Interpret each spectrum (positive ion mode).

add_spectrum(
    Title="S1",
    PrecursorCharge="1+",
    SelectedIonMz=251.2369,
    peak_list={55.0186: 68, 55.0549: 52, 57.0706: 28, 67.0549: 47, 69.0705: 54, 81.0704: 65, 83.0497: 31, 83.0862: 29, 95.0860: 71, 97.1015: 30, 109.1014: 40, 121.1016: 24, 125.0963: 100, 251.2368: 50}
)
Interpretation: Composition C17H31O+; not identified further. It comes off at 12.5 min.

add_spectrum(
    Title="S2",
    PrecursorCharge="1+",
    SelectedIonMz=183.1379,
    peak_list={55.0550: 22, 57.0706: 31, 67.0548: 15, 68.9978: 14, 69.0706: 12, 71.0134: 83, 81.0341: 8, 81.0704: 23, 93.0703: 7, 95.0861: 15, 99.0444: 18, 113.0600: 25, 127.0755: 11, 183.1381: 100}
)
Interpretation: Composition C11H19O2+; not identified further. It comes off at 12.5 min.

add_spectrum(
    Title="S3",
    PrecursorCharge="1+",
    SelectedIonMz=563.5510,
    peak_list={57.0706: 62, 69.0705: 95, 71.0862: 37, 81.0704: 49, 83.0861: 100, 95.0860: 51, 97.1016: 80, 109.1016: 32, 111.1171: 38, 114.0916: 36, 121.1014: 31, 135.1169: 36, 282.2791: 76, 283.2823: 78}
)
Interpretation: Composition C36H71N2O2+; not identified further. It comes off at 12.6 min.

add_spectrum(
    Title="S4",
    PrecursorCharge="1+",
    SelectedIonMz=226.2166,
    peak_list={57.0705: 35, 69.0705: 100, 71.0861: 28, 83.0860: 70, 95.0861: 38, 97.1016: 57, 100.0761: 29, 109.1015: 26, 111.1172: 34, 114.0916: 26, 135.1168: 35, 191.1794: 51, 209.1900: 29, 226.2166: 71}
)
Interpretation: Composition C14H28NO+; not identified further. It comes off at 12.6 min.

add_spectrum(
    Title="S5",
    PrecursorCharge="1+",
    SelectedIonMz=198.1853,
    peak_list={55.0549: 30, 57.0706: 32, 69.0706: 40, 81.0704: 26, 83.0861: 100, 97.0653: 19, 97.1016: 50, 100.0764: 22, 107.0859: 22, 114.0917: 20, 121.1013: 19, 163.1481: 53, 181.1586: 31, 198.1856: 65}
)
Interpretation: Composition C12H24NO+; not identified further. It comes off at 12.6 min.
Ranked candidates for C12H25NO2 [M+H-H2O]+: 3-hydroxydodecanamide, CCCCCCCCCC(O)CC(N)=O: 0.07; CCCCCCC(O)CCCCC(N)=O (in silico): 0.03; other: 0.90

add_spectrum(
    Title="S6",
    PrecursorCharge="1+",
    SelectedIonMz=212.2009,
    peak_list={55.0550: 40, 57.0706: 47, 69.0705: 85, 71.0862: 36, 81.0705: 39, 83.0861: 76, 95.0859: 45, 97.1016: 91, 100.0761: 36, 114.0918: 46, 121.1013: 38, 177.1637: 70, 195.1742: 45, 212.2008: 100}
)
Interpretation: Composition C13H26NO+; not identified further. It comes off at 12.6 min.

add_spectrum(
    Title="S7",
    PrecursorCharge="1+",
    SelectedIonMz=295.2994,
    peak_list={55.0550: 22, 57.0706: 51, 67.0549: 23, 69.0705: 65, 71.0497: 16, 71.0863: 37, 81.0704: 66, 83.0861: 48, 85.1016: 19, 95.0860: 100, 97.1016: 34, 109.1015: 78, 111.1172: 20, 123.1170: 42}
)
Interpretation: Composition C20H39O+; not identified further. It comes off at 12.6 min.

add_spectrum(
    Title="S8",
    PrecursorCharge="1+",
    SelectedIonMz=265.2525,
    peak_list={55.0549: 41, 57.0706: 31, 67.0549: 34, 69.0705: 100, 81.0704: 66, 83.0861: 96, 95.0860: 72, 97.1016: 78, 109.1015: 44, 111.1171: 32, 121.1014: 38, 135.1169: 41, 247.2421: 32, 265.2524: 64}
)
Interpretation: Composition C18H33O+; not identified further. It comes off at 12.6 min.

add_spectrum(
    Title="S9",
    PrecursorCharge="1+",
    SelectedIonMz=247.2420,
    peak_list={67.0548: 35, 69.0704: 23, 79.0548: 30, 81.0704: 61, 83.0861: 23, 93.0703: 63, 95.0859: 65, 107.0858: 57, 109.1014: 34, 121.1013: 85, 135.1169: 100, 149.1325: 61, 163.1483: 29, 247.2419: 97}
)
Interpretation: Composition C18H31+; not identified further. It comes off at 12.6 min.

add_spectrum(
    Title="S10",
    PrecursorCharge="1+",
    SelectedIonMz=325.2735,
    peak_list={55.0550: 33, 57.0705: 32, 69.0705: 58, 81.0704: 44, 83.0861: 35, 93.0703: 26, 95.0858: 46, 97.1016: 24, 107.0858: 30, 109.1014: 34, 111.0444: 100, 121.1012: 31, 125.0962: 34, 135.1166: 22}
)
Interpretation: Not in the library, but it fragments like FA 16:1 offset by +70.0419 = +C4H6O. 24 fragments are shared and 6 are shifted. Likely C20H36O3, observed as [M+H]+. Treat the relationship as a lead only. It comes off at 12.7 min.

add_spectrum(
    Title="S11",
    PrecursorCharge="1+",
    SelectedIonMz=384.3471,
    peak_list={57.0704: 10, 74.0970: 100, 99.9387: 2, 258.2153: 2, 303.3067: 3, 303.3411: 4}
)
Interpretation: Composition C23H46NO3+; not identified further. It comes off at 12.7 min.

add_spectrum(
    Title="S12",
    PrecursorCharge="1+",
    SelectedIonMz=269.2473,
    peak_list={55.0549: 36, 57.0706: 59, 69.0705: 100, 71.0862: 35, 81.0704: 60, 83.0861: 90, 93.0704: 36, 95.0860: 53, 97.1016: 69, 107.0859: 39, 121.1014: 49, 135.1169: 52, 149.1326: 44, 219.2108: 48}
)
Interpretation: Composition C17H33O2+; not identified further. It comes off at 12.7 min.
Ranked candidates for C17H34O3 [M+H-H2O]+: methyl 7-hydroxyhexadecanoate, CCCCCCCCCC(O)CCCCCC(=O)OC: 0.07; methyl 10-hydroxyhexadecanoate, CCCCCCC(O)CCCCCCCCC(=O)OC: 0.07; methyl 8-hydroxyhexadecanoate, CCCCCCCCC(O)CCCCCCC(=O)OC: 0.06; methyl 6-hydroxyhexadecanoate, CCCCCCCCCCC(O)CCCCC(=O)OC: 0.05; methyl 9-hydroxyhexadecanoate, CCCCCCCC(O)CCCCCCCC(=O)OC: 0.03; other: 0.72

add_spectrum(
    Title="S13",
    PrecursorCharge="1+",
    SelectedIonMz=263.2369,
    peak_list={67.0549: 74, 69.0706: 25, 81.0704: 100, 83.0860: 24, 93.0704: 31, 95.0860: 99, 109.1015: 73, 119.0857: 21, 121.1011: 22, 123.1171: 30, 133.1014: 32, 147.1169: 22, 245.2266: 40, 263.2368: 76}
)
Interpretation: Composition C18H31O+; not identified further. Likely class: Fatty Acyls. It comes off at 12.8 min.

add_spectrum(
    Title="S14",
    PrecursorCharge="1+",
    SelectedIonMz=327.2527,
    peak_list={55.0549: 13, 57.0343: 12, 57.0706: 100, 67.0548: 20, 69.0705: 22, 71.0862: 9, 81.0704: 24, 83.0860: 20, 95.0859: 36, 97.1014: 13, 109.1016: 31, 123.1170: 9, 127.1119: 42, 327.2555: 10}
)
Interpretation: Composition C19H35O4+; not identified further. It comes off at 12.9 min.

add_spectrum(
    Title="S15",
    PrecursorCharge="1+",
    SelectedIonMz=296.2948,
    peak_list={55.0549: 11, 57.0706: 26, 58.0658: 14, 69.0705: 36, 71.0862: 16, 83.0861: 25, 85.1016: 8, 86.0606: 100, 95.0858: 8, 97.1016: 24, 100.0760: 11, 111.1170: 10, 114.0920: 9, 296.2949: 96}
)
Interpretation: Likely formula C19H37NO ([M+H]+, ion C19H38NO+). It comes off at 12.9 min.

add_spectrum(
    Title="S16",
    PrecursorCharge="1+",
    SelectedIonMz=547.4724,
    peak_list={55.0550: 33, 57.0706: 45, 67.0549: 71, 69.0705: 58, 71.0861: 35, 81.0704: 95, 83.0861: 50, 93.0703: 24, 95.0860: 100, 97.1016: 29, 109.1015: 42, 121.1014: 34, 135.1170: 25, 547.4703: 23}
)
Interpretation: Composition C35H63O4+; not identified further. Likely class: Glycerolipids. It comes off at 13.0 min.

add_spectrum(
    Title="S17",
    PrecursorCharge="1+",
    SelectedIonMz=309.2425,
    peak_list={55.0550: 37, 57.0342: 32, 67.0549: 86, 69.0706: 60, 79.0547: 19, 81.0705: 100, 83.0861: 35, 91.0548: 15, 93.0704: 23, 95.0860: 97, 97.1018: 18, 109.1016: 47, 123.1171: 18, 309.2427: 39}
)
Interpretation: Composition C19H33O3+; not identified further. It comes off at 13.0 min.

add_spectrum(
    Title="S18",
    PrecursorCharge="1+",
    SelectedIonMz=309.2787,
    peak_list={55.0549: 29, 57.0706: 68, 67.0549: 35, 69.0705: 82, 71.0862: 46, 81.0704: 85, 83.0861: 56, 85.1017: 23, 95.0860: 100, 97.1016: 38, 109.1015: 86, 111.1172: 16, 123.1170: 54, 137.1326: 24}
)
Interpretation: Composition C20H37O2+; not identified further. It comes off at 13.0 min.

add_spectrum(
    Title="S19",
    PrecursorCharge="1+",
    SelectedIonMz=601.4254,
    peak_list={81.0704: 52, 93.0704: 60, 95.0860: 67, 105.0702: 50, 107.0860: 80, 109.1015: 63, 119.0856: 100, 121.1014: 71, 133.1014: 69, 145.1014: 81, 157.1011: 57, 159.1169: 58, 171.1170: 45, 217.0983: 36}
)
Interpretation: Composition C40H57O4+; not identified further. Likely class: Prenol lipids. It comes off at 13.1 min.

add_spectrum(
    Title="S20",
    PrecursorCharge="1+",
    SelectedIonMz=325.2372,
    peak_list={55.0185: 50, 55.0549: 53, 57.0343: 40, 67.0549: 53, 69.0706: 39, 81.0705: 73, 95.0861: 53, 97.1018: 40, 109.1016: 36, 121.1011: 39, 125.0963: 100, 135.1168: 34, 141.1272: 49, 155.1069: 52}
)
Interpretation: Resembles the [M+H-H2O]+ spectrum of MG 16:1 (m/z 311.2581); the precursor differs by +O -H2. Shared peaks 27, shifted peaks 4. That gives C19H33O4+. Suggests CH2 oxidized to a carbonyl. Treat the relationship as a lead only. It comes off at 13.1 min.

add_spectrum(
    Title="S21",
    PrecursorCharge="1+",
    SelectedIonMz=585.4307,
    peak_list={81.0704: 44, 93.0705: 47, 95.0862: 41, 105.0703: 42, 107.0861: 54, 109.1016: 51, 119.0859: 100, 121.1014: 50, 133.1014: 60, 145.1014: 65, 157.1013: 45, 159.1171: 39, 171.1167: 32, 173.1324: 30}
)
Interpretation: Level 3: C40H56O3 | [M+H]+ | Antheraxanthin or isomer | CC(C=CC=C(C)C=CC1=C(C)CC(O)CC1(C)C)=CC=CC=C(C)C=CC=C(C)C=CC12OC1(C)CC(O)CC2(C)C. It comes off at 13.1 min.

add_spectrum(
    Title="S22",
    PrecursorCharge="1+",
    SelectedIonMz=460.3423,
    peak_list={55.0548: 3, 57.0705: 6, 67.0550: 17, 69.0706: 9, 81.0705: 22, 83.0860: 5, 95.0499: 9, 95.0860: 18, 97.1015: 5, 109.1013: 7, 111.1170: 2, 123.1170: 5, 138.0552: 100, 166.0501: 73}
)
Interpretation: Best ion formula, uncertain: C28H46NO4+. It comes off at 13.1 min.

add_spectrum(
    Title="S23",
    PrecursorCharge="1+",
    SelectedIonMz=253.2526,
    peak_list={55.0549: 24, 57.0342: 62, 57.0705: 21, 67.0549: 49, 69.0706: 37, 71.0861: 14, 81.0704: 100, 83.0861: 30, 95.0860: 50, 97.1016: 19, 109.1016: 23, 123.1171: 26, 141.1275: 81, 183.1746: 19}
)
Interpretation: Likely formula C17H32O ([M+H]+, ion C17H33O+). It comes off at 13.2 min.
Ranked candidates for C17H32O [M+H]+: heptadec-8-en-7-one, CCCCCCCCC=CC(=O)CCCCCC (in silico): 0.08; Siphonarienone, CCCC(C)CC(C)CC(C)C=C(C)C(=O)CC: 0.03; other: 0.89

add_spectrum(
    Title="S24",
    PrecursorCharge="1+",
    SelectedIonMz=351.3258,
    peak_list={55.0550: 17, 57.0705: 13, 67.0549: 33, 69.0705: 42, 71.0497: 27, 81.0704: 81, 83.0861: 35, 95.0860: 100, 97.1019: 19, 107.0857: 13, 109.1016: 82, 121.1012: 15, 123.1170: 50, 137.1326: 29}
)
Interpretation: Best ion formula, uncertain: C23H43O2+. It comes off at 13.2 min.

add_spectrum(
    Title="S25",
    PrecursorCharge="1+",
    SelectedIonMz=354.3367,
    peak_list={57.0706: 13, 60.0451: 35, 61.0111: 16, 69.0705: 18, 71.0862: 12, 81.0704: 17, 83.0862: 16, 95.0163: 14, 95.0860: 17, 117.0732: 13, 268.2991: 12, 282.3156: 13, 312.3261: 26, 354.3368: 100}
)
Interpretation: Composition C22H44NO2+; not identified further. It comes off at 13.2 min.

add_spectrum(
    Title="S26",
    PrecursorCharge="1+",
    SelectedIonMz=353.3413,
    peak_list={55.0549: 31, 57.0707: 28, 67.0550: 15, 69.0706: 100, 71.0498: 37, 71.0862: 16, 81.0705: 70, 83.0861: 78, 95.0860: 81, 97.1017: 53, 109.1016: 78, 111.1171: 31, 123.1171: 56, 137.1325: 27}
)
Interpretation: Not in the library, but it fragments like FA 22:1 offset by +14.0157 = +CH2. 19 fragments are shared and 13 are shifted. So [M+H]+ of C23H44O2. Reads as one more CH2 (methylated form or homolog). It comes off at 13.3 min.

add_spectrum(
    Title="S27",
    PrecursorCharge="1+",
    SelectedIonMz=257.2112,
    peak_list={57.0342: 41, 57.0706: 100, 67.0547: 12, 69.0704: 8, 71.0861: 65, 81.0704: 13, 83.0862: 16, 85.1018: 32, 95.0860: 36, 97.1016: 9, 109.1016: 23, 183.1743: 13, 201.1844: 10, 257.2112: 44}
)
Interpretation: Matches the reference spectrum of MG 12:0: C15H30O4, ion [M+H-H2O]+. It comes off at 13.3 min.

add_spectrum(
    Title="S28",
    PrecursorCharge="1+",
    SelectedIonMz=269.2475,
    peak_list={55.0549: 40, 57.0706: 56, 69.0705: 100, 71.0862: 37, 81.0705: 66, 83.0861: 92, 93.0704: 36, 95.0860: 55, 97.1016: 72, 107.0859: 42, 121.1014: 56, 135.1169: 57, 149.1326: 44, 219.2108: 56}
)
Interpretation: Composition C17H33O2+; not identified further. Likely class: Fatty Acyls. May be an in-source fragment. It comes off at 13.3 min.

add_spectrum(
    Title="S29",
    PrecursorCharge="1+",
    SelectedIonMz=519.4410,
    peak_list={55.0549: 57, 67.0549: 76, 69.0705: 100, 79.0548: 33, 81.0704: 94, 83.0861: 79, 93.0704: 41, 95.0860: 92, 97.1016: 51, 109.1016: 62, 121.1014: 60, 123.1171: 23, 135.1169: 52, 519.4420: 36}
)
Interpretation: Composition C33H59O4+; not identified further. Likely class: Glycerolipids. It comes off at 13.3 min.

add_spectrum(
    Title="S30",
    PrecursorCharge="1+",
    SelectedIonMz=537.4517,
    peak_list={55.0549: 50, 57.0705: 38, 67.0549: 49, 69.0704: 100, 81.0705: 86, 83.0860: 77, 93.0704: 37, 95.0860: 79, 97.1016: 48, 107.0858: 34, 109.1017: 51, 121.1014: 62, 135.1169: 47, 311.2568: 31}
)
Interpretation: Likely formula C33H60O5 ([M+H]+, ion C33H61O5+). Likely class: Glycerolipids. It comes off at 13.3 min.

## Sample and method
Organism: Synechococcus elongatus PCC 6301
Instrument: Q Exactive HF
Material: cell pellet
Extract: 80% methanol
Setting: shaking flask culture
Dataset: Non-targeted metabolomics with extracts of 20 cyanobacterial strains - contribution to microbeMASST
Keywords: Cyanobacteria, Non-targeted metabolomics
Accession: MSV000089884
